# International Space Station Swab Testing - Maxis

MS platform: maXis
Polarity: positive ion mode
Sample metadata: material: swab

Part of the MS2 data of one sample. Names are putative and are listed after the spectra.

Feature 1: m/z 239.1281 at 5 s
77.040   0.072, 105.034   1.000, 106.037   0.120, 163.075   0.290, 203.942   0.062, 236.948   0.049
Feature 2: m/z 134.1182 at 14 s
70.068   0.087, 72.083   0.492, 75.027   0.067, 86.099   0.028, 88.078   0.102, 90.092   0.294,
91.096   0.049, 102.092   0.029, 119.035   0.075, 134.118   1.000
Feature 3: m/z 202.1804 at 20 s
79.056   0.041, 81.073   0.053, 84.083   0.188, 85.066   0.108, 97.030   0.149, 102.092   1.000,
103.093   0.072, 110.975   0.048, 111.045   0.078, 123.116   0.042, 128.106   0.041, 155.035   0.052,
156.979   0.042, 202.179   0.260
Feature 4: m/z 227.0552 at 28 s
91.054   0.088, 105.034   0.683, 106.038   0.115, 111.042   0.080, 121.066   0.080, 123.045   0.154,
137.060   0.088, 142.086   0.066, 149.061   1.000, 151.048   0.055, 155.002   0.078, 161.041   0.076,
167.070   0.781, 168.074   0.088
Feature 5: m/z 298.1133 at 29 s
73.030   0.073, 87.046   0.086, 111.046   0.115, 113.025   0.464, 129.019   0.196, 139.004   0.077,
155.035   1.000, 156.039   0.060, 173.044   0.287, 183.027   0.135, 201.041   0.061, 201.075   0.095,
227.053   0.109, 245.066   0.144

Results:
1 (239.1281): Likely formula C13H18O4 ([M+H]+, ion C13H19O4+).
Assigned peaks: 163.075 C10H11O2+ (loss of C3H8O2) | 105.034 C7H5O+ (loss of C6H14O3) | 77.040 C6H5+ (loss of C7H14O4)
Chance of each structure for C13H18O4 [M+H]+: 1-(2-hydroxypropoxy)propan-2-yl benzoate, CC(O)COCC(C)OC(=O)c1ccccc1 (0.12) | 3-(3-hydroxypropoxy)propyl benzoate, O=C(OCCCOCCCO)c1ccccc1 (0.09) | 2-(2-hydroxypropoxy)propyl benzoate, CC(O)COC(C)COC(=O)c1ccccc1 (0.08) | 1-(1-hydroxypropan-2-yloxy)propan-2-yl benzoate, CC(CO)OCC(C)OC(=O)c1ccccc1 (0.05) | 2-(1-hydroxypropan-2-yloxy)propyl benzoate, CC(CO)OC(C)COC(=O)c1ccccc1 (0.04) | something else (0.62)
2 (134.1182): The ion is C6H16NO2+.
Assigned peaks: 134.118 C6H16NO2+ (precursor) | 102.092 C5H12NO+ (loss of CH4O) | 90.092 C4H12NO+ (loss of C2H4O) | 86.099 C5H12N+ (loss of CH4O2) | 72.083 C4H10N+ (loss of C2H6O2)
Chance of each structure: bis(2-hydroxyethyl)-dimethylazanium, C[N+](C)(CCO)CCO as [M]+ (0.46) | Ethyl diethanolamine, CCN(CCO)CCO as [M+H]+ (0.03) | something else (0.51)
3 (202.1804): [M+H]+ of C11H23NO2. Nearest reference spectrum 4-Hydroxy-1-(2-hydroxyethyl)-2,2,6,6-tetramethylpiperidine, CC1(C)CC(O)CC(C)(C)N1CCO; the fit is partial, so an isomer is as likely.
Assigned peaks: 202.179 C11H24NO2+ (precursor) | 128.106 C7H14NO+ (loss of C4H10O) | 123.116 C9H15+ (loss of C2H9NO2) | 102.092 C5H12NO+ (loss of C6H12O) | 85.066 C5H9O+ (loss of C6H15NO) | 84.083 C5H10N+ (loss of C6H14O2)
4 (227.0552): Best ion formula, uncertain: C10H11O6+.
Assigned peaks: 149.061 C9H9O2+ (loss of CH2O4) | 137.060 C8H9O2+ (loss of C2H2O4) | 123.045 C7H7O2+ (loss of C3H4O4) | 121.066 C8H9O+ (loss of C2H2O5) | 105.034 C7H5O+ (loss of C3H6O5) | 91.054 C7H7+ (loss of C3H4O6)
5 (298.1133): Likely formula C10H16O9 ([M+NH4]+, ion C10H20NO9+).
Assigned peaks: 245.066 C10H13O7+ (loss of 2 H2O + NH3) | 227.053 C10H11O6+ (loss of H9NO3) | 201.075 C9H13O5+ (loss of CH7NO4) | 201.041 C8H9O6+ (loss of C2H11NO3) | 183.027 C8H7O5+ (loss of C2H13NO4) | 173.044 C7H9O5+ (loss of C3H11NO4) | 155.035 C7H7O4+ (loss of C3H13NO5) | 129.019 C5H5O4+ (loss of C5H15NO5) | 113.025 C5H5O3+ (loss of C5H15NO6) | 111.046 C6H7O2+ (loss of C4H13NO7) | 87.046 C4H7O2+ | 73.030 C3H5O2+
Chance of each structure for C10H16O9 [M+NH4]+: O=C(O)CC(O)(CC(=O)OCCOCCO)C(=O)O (0.13) | O=C(CC(O)(CC(=O)OCCO)C(=O)O)OCCO (0.12) | O=C(O)CC(O)(CC(=O)OCCO)C(=O)OCCO (in silico) (0.05) | something else (0.70)
